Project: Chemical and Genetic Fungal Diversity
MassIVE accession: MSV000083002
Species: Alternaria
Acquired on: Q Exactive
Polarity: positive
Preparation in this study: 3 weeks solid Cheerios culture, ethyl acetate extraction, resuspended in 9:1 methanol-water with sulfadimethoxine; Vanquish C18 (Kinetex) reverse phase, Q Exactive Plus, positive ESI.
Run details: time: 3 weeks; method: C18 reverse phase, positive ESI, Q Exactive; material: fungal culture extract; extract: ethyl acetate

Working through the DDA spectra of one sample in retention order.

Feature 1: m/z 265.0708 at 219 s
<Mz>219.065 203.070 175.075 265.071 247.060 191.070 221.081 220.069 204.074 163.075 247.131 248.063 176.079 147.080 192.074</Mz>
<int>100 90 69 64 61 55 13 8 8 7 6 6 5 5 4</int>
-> C13H13O6+; most likely C13H12O6 as [M+H]+. No structure assigned. (p = 0.94).
Structure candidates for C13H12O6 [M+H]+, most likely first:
COc1cc(O)c2c(c1)C1OC(=O)CC1(C)OC2=O, p=26%
not listed, p=74%

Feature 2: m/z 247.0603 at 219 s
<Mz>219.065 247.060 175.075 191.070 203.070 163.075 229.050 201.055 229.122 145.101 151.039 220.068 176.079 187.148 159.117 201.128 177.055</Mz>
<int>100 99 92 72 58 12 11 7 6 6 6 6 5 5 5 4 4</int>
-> The ion is C13H11O5+. (p = 1.00)

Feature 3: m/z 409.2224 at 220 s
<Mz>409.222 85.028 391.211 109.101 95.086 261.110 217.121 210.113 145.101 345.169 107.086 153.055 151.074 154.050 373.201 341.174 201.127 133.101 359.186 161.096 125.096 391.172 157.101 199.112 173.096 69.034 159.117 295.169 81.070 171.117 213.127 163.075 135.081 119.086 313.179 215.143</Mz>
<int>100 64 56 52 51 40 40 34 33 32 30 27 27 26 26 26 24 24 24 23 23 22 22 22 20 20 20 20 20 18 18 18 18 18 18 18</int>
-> C22H33O7+; most likely C22H32O7 as [M+H]+. No structure assigned. (p = 0.90)

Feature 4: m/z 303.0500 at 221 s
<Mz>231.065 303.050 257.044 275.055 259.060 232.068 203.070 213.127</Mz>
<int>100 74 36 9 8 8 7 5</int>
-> The ion is C15H11O7+. (p = 1.00)

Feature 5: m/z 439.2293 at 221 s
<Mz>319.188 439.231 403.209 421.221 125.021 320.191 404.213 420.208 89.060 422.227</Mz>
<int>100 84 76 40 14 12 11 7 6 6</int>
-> C21H36NaO8+; most likely C21H36O8 as [M+Na]+. No structure assigned. (p = 0.95).
Structure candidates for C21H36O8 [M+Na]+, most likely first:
CC1CC2(CO2)C(O)C(C)C(O)C(C)C(=O)OC(C(C)O)C(C)C(O)C(C)C1=O, p=12%
CCC1OC(=O)C(C)C(O)C(C)C(=O)C(C)(O)CC(C)C(=O)C(C)C(O)C1(C)O (in silico), p=4%
not listed, p=84%
